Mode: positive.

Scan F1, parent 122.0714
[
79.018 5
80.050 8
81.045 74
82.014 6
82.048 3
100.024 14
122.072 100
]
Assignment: The ion is C6H8N3+. Confidence 1.00. It comes off at 0.3 min.
Annotated peaks: 122.072 C6H8N3+ (precursor); 81.045 C4H5N2+ (loss of C2H3N); 80.050 C5H6N+ (loss of CH2N2)

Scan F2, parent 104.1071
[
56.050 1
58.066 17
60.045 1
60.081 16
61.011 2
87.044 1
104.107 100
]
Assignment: Best structure, with high confidence: Choline, C[N+](C)(C)CCO (C5H14NO, [M]+). Confidence 0.91. It comes off at 0.3 min.
Candidates for C5H14NO [M]+, with the chance of each: Choline, C[N+](C)(C)CCO, p=91%; not listed, p=9%
Annotated peaks: 104.107 C5H14NO+ (precursor); 60.081 C3H10N+ protonated trimethylamine; 60.045 C2H6NO+ (loss of C3H8); 58.066 C3H8N+ dimethyliminium; 56.050 C3H6N+ (loss of C2H8O)

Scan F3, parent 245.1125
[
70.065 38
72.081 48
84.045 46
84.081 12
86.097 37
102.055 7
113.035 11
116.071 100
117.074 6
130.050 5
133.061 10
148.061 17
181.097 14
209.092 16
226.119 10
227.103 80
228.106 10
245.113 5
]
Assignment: The ion is C10H17N2O5+. Class: Carboxylic acids and derivatives. Confidence 1.00. It comes off at 0.3 min.
Annotated peaks: 245.113 C10H17N2O5+ (precursor); 227.103 C10H15N2O4+ (loss of H2O); 209.092 C10H13N2O3+ (loss of 2 H2O); 181.097 C9H13N2O2+ (loss of CH2O2 + H2O); 148.061 C5H10NO4+ (loss of C5H7NO); 133.061 C4H9N2O3+ (loss of C6H8O2); 130.050 C5H8NO3+ (loss of C5H9NO2); 116.071 C5H10NO2+ (loss of C5H7NO3); 113.035 C4H5N2O2+ (loss of C6H12O3); 102.055 C4H8NO2+ (loss of C6H9NO3); 86.097 C5H12N+ (loss of C5H5NO5); 84.081 C5H10N+ (loss of C5H7NO5); 84.045 C4H6NO+ (loss of C6H11NO4); 72.081 C4H10N+ (loss of C6H7NO5); 70.065 C4H8N+ (loss of C6H9NO5)

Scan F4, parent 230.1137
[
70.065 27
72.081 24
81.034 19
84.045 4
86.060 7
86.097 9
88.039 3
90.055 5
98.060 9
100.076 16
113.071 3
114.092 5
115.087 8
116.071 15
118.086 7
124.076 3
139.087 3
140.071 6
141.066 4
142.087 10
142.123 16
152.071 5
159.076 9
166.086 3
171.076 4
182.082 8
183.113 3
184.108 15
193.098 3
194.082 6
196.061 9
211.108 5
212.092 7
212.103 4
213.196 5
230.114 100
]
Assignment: C9H16N3O4+; most likely C9H15N3O4 as [M+H]+. No structure assigned. Confidence 0.84. It comes off at 0.4 min.
Annotated peaks: 230.114 C9H16N3O4+ (precursor); 212.103 C9H14N3O3+ (loss of H2O); 184.108 C8H14N3O2+ (loss of CH2O2); 171.076 C7H11N2O3+ (loss of C2H5NO); 159.076 C6H11N2O3+ (loss of C3H5NO); 152.071 C8H10NO2+ (loss of CH6N2O2); 142.123 C8H16NO+ (loss of CN2O3); 142.087 C7H12NO2+ (loss of C2H4N2O2); 141.066 C6H9N2O2+ (loss of C3H7NO2); 140.071 C7H10NO2+ (loss of C2H6N2O2); 139.087 C7H11N2O+ (loss of C2H5NO3); 124.076 C7H10NO+ (loss of C2H6N2O3); 118.086 C5H12NO2+ (loss of C4H4N2O2); 116.071 C5H10NO2+ (loss of C4H6N2O2); 115.087 C5H11N2O+ (loss of C4H5NO3); 114.092 C6H12NO+ (loss of C3H4N2O3); 113.071 C5H9N2O+ (loss of C4H7NO3); 100.076 C5H10NO+ (loss of C4H6N2O3); 98.060 C5H8NO+ (loss of C4H8N2O3); 90.055 C3H8NO2+ (loss of C6H8N2O2); 88.039 C3H6NO2+ (loss of C6H10N2O2); 86.097 C5H12N+ (loss of C4H4N2O4); 86.060 C4H8NO+ (loss of C5H8N2O3); 84.045 C4H6NO+ (loss of C5H10N2O3); 81.034 C5H5O+ (loss of C4H11N3O3); 72.081 C4H10N+ (loss of C5H6N2O4); 70.065 C4H8N+ (loss of C5H8N2O4)

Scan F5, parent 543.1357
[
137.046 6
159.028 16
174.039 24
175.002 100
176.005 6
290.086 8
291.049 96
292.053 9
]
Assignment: Unassigned. It comes off at 0.4 min.

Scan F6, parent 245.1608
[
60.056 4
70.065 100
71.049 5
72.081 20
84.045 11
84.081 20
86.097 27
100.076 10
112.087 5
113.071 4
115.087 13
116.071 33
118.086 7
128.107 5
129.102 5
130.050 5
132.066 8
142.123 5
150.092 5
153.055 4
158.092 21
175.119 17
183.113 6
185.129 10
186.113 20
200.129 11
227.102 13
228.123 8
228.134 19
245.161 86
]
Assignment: C10H21N4O3+; most likely C10H20N4O3 as [M+H]+. No structure assigned. Confidence 0.88. It comes off at 0.5 min.
Candidates for C10H20N4O3 [M+H]+, with the chance of each: C4:0 N-Acyl Arginine, CCCC(=O)NC(CCCNC(=N)N)C(=O)O (in silico), p=7%; CC(C)C(=O)NC(CCCNC(=N)N)C(=O)O (in silico), p=4%; not listed, p=89%
Annotated peaks: 245.161 C10H21N4O3+ (precursor); 228.134 C10H18N3O3+ (loss of NH3); 186.113 C9H16NO3+ (loss of CH5N3); 185.129 C9H17N2O2+ (loss of CH4N2O); 183.113 C9H15N2O2+ (loss of CH6N2O); 175.119 C6H15N4O2+ (loss of C4H6O); 158.092 C6H12N3O2+ (loss of C4H9NO); 150.092 C9H12NO+ (loss of CH9N3O2); 142.123 C8H16NO+ (loss of C2H5N3O2); 132.066 C5H10NO3+ (loss of C5H11N3); 130.050 C5H8NO3+ (loss of C5H13N3); 129.102 C6H13N2O+ (loss of C4H8N2O2); 128.107 C7H14NO+ (loss of C3H7N3O2); 118.086 C5H12NO2+ (loss of C5H9N3O); 116.071 C5H10NO2+ (loss of C5H11N3O); 115.087 C5H11N2O+ (loss of C5H10N2O2); 113.071 C5H9N2O+ (loss of C5H12N2O2); 112.087 C5H10N3+ (loss of C5H11NO3); 100.076 C5H10NO+ (loss of C5H11N3O2); 86.097 C5H12N+ (loss of C5H9N3O3); 84.081 C5H10N+ (loss of C5H11N3O3); 84.045 C4H6NO+ (loss of C6H15N3O2); 72.081 C4H10N+ (loss of C6H11N3O3); 71.049 C4H7O+ (loss of C6H14N4O2); 70.065 C4H8N+ (loss of C6H13N3O3)

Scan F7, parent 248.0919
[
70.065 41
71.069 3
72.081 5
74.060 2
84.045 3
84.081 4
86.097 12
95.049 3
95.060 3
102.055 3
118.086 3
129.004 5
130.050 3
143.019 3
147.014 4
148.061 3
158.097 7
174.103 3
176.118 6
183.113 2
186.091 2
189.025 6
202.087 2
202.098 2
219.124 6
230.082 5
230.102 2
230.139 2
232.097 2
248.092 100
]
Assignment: Best ion formula, uncertain: C13H14NO4+. Confidence 0.81. It comes off at 0.5 min.
Annotated peaks: 248.092 C13H14NO4+ (precursor); 230.082 C13H12NO3+ (loss of H2O); 202.087 C12H12NO2+ (loss of CH2O2); 186.091 C12H12NO+ (loss of CH2O3); 158.097 C11H12N+ (loss of C2H2O4); 148.061 C5H10NO4+ (loss of C8H4); 130.050 C5H8NO3+ (loss of C8H6O); 102.055 C4H8NO2+ (loss of C9H6O2); 95.049 C6H7O+ (loss of C7H7NO3); 84.081 C5H10N+ (loss of C8H4O4); 84.045 C4H6NO+ (loss of C9H8O3); 74.060 C3H8NO+ (loss of C10H6O3); 70.065 C4H8N+ (loss of C9H6O4)

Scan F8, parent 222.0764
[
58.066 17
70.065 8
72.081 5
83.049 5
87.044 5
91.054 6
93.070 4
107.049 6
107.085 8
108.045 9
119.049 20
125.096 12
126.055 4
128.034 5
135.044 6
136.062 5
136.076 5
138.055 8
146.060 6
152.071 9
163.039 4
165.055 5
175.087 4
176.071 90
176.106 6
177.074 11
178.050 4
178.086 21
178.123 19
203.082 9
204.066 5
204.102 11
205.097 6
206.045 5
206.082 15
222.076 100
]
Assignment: The ion is C11H12NO4+. Confidence 0.98. It comes off at 0.5 min.
Annotated peaks: 222.076 C11H12NO4+ (precursor); 206.045 C10H8NO4+ (loss of CH4); 204.066 C11H10NO3+ (loss of H2O); 178.086 C10H12NO2+ (loss of CO2); 178.050 C9H8NO3+ (loss of C2H4O); 176.071 C10H10NO2+ (loss of CH2O2); 165.055 C9H9O3+ (loss of C2H3NO); 163.039 C9H7O3+ (loss of C2H5NO); 152.071 C8H10NO2+ (loss of C3H2O2); 146.060 C9H8NO+ (loss of C2H4O3); 138.055 C7H8NO2+ (loss of C4H4O2); 136.076 C8H10NO+ (loss of C3H2O3); 135.044 C8H7O2+ (loss of C3H5NO2); 128.034 C5H6NO3+ (loss of C6H6O); 126.055 C6H8NO2+ (loss of C5H4O2); 119.049 C8H7O+ (loss of C3H5NO3); 108.045 C6H6NO+ (loss of C5H6O3); 107.085 C8H11+ (loss of C3HNO4); 107.049 C7H7O+ (loss of C4H5NO3); 93.070 C7H9+ (loss of C4H3NO4); 91.054 C7H7+ (loss of C4H5NO4); 87.044 C4H7O2+ (loss of C7H5NO2); 83.049 C5H7O+ (loss of C6H5NO3); 70.065 C4H8N+ (loss of C7H4O4); 58.066 C3H8N+ (loss of C8H4O4)

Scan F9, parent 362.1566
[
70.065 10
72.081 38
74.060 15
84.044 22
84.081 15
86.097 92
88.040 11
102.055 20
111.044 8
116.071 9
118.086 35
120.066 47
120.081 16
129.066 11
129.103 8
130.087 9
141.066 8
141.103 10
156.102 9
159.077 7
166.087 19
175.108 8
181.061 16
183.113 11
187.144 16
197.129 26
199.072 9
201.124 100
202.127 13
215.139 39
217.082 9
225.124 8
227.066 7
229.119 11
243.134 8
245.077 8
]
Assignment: C14H24N3O8+; most likely C14H23N3O8 as [M+H]+. No structure assigned. Confidence 0.98. It comes off at 0.5 min.
Annotated peaks: 245.077 C9H13N2O6+ (loss of C5H11NO2); 243.134 C11H19N2O4+ (loss of C3H5NO4); 229.119 C10H17N2O4+ (loss of C4H7NO4); 227.066 C9H11N2O5+ (loss of C5H13NO3); 225.124 C11H17N2O3+ (loss of C3H7NO5); 217.082 C8H13N2O5+ (loss of C6H11NO3); 215.139 C10H19N2O3+ (loss of C4H5NO5); 201.124 C9H17N2O3+ (loss of C5H7NO5); 199.072 C8H11N2O4+ (loss of C6H13NO4); 197.129 C10H17N2O2+ (loss of C4H7NO6); 187.144 C9H19N2O2+ (loss of C5H5NO6); 183.113 C9H15N2O2+ (loss of C5H9NO6); 181.061 C8H9N2O3+ (loss of C6H15NO5); 175.108 C7H15N2O3+ (loss of C7H9NO5); 166.087 C9H12NO2+ (loss of C5H12N2O6); 159.077 C6H11N2O3+; 156.102 C8H14NO2+; 141.103 C7H13N2O+; 141.066 C6H9N2O2+; 130.087 C6H12NO2+; 129.103 C6H13N2O+; 129.066 C5H9N2O2+; 120.081 C8H10N+; 120.066 C4H10NO3+; 118.086 C5H12NO2+; 116.071 C5H10NO2+; 111.044 C6H7O2+; 102.055 C4H8NO2+; 88.040 C3H6NO2+; 86.097 C5H12N+; 84.081 C5H10N+; 84.044 C4H6NO+; 74.060 C3H8NO+; 72.081 C4H10N+; 70.065 C4H8N+

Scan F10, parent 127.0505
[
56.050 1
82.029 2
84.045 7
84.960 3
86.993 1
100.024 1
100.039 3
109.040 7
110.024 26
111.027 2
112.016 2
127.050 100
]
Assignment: Thymine, C5H6N2O2, [M+H]+, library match (level 2). SMILES Cc1c[nH]c(=O)[nH]c1=O. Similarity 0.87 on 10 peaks. It comes off at 0.5 min.
Annotated peaks: 127.050 C5H7N2O2+ (precursor); 110.024 C5H4NO2+ (loss of NH3); 109.040 C5H5N2O+ (loss of H2O); 84.045 C4H6NO+ (loss of HNCO); 82.029 C4H4NO+ (loss of CH3NO); 56.050 C3H6N+ (loss of C2HNO2)

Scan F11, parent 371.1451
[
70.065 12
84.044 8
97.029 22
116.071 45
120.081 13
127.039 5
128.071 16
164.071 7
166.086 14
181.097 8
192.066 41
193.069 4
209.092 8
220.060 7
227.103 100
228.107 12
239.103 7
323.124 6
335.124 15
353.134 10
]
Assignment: The ion is C16H23N2O8+. Class: Carboxylic acids and derivatives. Confidence 1.00. It comes off at 0.5 min.
Annotated peaks: 353.134 C16H21N2O7+ (loss of H2O); 335.124 C16H19N2O6+ (loss of 2 H2O); 323.124 C15H19N2O6+ (loss of CH4O2); 239.103 C11H15N2O4+ (loss of C5H8O4); 227.103 C10H15N2O4+ (loss of C6H8O4); 220.060 C11H10NO4+ (loss of C5H13NO4); 209.092 C10H13N2O3+ (loss of C6H10O5); 192.066 C10H10NO3+ (loss of C6H13NO5); 181.097 C9H13N2O2+ (loss of C7H10O6); 166.086 C9H12NO2+; 164.071 C9H10NO2+; 128.071 C6H10NO2+; 127.039 C6H7O3+; 120.081 C8H10N+; 116.071 C5H10NO2+; 97.029 C5H5O2+; 84.044 C4H6NO+; 70.065 C4H8N+

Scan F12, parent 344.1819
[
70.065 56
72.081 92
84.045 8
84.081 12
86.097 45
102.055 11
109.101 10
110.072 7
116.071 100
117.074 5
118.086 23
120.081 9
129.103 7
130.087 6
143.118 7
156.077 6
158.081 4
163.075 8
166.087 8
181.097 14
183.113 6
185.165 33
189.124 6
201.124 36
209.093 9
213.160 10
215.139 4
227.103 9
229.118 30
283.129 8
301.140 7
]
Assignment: C15H26N3O6+; most likely C15H25N3O6 as [M+H]+. No structure assigned. Class: Carboxylic acids and derivatives. Confidence 0.94. It comes off at 0.6 min.
Candidates for C15H25N3O6 [M+H]+, with the chance of each: Val-Glu-Pro, CC(C)C(N)C(=O)NC(CCC(=O)O)C(=O)N1CCCC1C(=O)O, p=38%; Glu-Val-Pro, CC(C)C(NC(=O)C(N)CCC(=O)O)C(=O)N1CCCC1C(=O)O, p=11%; not listed, p=51%
Annotated peaks: 301.140 C13H21N2O6+ (loss of C2H5N); 283.129 C13H19N2O5+ (loss of C2H7NO); 229.118 C10H17N2O4+ (loss of C5H9NO2); 227.103 C10H15N2O4+ (loss of C5H11NO2); 215.139 C10H19N2O3+ (loss of C5H7NO3); 213.160 C11H21N2O2+ (loss of C4H5NO4); 209.093 C10H13N2O3+ (loss of C5H13NO3); 201.124 C9H17N2O3+ (loss of C6H9NO3); 189.124 C8H17N2O3+ (loss of C7H9NO3); 185.165 C10H21N2O+ (loss of C5H5NO5); 183.113 C9H15N2O2+ (loss of C6H11NO4); 181.097 C9H13N2O2+ (loss of C6H13NO4); 166.087 C9H12NO2+ (loss of C6H14N2O4); 163.075 C10H11O2+ (loss of C5H15N3O4); 158.081 C7H12NO3+ (loss of C8H14N2O3); 156.077 C6H10N3O2+ (loss of C9H16O4); 143.118 C7H15N2O+; 130.087 C6H12NO2+; 129.103 C6H13N2O+; 120.081 C8H10N+; 118.086 C5H12NO2+; 116.071 C5H10NO2+; 110.072 C5H8N3+; 109.101 C8H13+; 102.055 C4H8NO2+; 86.097 C5H12N+; 84.081 C5H10N+; 84.045 C4H6NO+; 72.081 C4H10N+; 70.065 C4H8N+

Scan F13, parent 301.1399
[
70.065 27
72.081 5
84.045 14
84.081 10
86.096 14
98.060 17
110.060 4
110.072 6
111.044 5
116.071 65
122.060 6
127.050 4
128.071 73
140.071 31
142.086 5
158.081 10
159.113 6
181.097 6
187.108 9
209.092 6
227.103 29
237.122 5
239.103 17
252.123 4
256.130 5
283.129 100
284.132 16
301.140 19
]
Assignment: C13H21N2O6+; most likely C13H20N2O6 as [M+H]+. No structure assigned. Confidence 0.79. It comes off at 0.6 min.
Annotated peaks: 301.140 C13H21N2O6+ (precursor); 283.129 C13H19N2O5+ (loss of H2O); 239.103 C11H15N2O4+ (loss of C2H6O2); 227.103 C10H15N2O4+ (loss of C3H6O2); 209.092 C10H13N2O3+ (loss of C3H8O3); 187.108 C8H15N2O3+ (loss of C5H6O3); 181.097 C9H13N2O2+ (loss of C4H8O4); 159.113 C7H15N2O2+ (loss of C6H6O4); 158.081 C7H12NO3+ (loss of C6H9NO3); 142.086 C7H12NO2+ (loss of C6H9NO4); 140.071 C7H10NO2+ (loss of C6H11NO4); 128.071 C6H10NO2+ (loss of C7H11NO4); 127.050 C5H7N2O2+ (loss of C8H14O4); 122.060 C7H8NO+ (loss of C6H13NO5); 116.071 C5H10NO2+ (loss of C8H11NO4); 111.044 C6H7O2+ (loss of C7H14N2O4); 110.060 C6H8NO+ (loss of C7H13NO5); 98.060 C5H8NO+; 86.096 C5H12N+; 84.081 C5H10N+; 84.045 C4H6NO+; 72.081 C4H10N+; 70.065 C4H8N+

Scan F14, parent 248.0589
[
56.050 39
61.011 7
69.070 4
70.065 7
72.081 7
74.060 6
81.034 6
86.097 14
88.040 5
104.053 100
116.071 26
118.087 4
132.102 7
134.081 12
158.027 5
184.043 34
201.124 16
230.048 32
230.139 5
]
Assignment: C9H14NO5S+; most likely C9H13NO5S as [M+H]+. No structure assigned. Confidence 0.89. It comes off at 0.7 min.
Candidates for C9H13NO5S [M+H]+, with the chance of each: CSCCC(NC(=O)C=CC(=O)O)C(=O)O, p=33%; C=C(C(=O)O)C(=O)NC(CCSC)C(=O)O (in silico), p=4%; not listed, p=63%
Annotated peaks: 230.048 C9H12NO4S+ (loss of H2O); 184.043 C8H10NO2S+ (loss of CH2O2 + H2O); 158.027 C6H8NO2S+ (loss of C3H6O3); 134.081 C5H12NO3+ (loss of C4H2O2S); 132.102 C6H14NO2+ (loss of C3O3S); 118.087 C5H12NO2+ (loss of C4H2O3S); 116.071 C5H10NO2+ (loss of C4H4O3S); 104.053 C4H10NS+ (loss of C5H4O5); 88.040 C3H6NO2+ (loss of C6H8O3S); 86.097 C5H12N+ (loss of C4H2O5S); 81.034 C5H5O+ (loss of C4H9NO4S); 74.060 C3H8NO+ (loss of C6H6O4S); 72.081 C4H10N+ (loss of C5H4O5S); 70.065 C4H8N+ (loss of C5H6O5S); 69.070 C5H9+ (loss of C4H5NO5S); 61.011 C2H5S+ (loss of C7H9NO5); 56.050 C3H6N+ (loss of C6H8O5S)

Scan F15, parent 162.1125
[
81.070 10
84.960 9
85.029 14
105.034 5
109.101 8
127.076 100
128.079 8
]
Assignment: C7H16NO3+; most likely C7H12O3 as [M+NH4]+. No structure assigned. Confidence 0.94. It comes off at 0.7 min.
Annotated peaks: 127.076 C7H11O2+ (loss of H2O + NH3); 85.029 C4H5O2+ (loss of C3H11NO); 81.070 C6H9+ (loss of CH7NO3)

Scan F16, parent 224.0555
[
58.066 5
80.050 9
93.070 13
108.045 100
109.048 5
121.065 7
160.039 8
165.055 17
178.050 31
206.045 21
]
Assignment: The ion is C10H10NO5+. Confidence 0.98. It comes off at 0.7 min.
Candidates for C10H9NO5 [M+H]+, with the chance of each: O=Cc1ccc2n1C(CC(=O)O)C(=O)OC2 (in silico), p=10%; O=C1C=CC(=NC(CC(=O)O)C(=O)O)C=C1 (in silico), p=3%; not listed, p=87%
Annotated peaks: 206.045 C10H8NO4+ (loss of H2O); 178.050 C9H8NO3+ (loss of CH2O2); 165.055 C9H9O3+ (loss of CHNO2); 160.039 C9H6NO2+ (loss of CH2O2 + H2O); 121.065 C8H9O+ (loss of C2HNO4); 108.045 C6H6NO+ (loss of C4H4O4); 93.070 C7H9+ (loss of C3HNO5); 80.050 C5H6N+ (loss of C5H4O5)

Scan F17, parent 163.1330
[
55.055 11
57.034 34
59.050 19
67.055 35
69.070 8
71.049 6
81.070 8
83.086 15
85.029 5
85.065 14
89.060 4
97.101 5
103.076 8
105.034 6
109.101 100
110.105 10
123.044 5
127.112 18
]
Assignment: C8H19O3+; most likely C8H18O3 as [M+H]+. No structure assigned. Confidence 0.95. It comes off at 0.8 min.
Annotated peaks: 127.112 C8H15O+ (loss of 2 H2O); 109.101 C8H13+ (loss of 3 H2O); 103.076 C5H11O2+ (loss of C3H8O); 97.101 C7H13+ (loss of CH6O3); 89.060 C4H9O2+ (loss of C4H10O); 85.065 C5H9O+ (loss of C3H10O2); 83.086 C6H11+ (loss of C2H8O3); 81.070 C6H9+ (loss of C2H10O3); 71.049 C4H7O+ (loss of C4H12O2); 69.070 C5H9+ (loss of C3H10O3); 67.055 C5H7+ (loss of C3H12O3); 59.050 C3H7O+ (loss of C5H12O2); 57.034 C3H5O+ (loss of C5H14O2); 55.055 C4H7+ (loss of C4H12O3)

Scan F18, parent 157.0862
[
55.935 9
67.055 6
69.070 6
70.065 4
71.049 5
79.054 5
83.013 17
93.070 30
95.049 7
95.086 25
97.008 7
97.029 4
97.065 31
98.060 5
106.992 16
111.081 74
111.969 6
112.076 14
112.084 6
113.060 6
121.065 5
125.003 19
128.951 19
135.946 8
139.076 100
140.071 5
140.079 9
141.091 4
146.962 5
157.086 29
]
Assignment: C8H13O3+; most likely C8H12O3 as [M+H]+. No structure assigned. Confidence 0.91. It comes off at 0.8 min.
Candidates for C8H12O3 [M+H]+, with the chance of each: 5-(3-oxobutyl)oxolan-2-one, CC(=O)CCC1CCC(=O)O1, p=15%; 6-(2-oxopropyl)oxan-2-one, CC(=O)CC1CCCC(=O)O1, p=6%; not listed, p=79%
Annotated peaks: 157.086 C8H13O3+ (precursor); 139.076 C8H11O2+ (loss of H2O); 121.065 C8H9O+ (loss of 2 H2O); 113.060 C6H9O2+ (loss of C2H4O); 111.081 C7H11O+ (loss of CH2O2); 97.065 C6H9O+ (loss of C2H4O2); 97.029 C5H5O2+ (loss of C3H8O); 95.086 C7H11+ (loss of CH2O3); 95.049 C6H7O+ (loss of C2H6O2); 93.070 C7H9+ (loss of CH2O2 + H2O); 83.013 C4H3O2+ (loss of C4H10O); 79.054 C6H7+ (loss of C2H6O3); 71.049 C4H7O+ (loss of C4H6O2); 69.070 C5H9+ (loss of C3H4O3); 67.055 C5H7+ (loss of C3H6O3)

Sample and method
Source: Homo sapiens
MS platform: Q Exactive
Study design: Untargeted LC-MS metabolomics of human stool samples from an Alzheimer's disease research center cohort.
Material: stool
Project: U19 Stanford ADRC Samples
MassIVE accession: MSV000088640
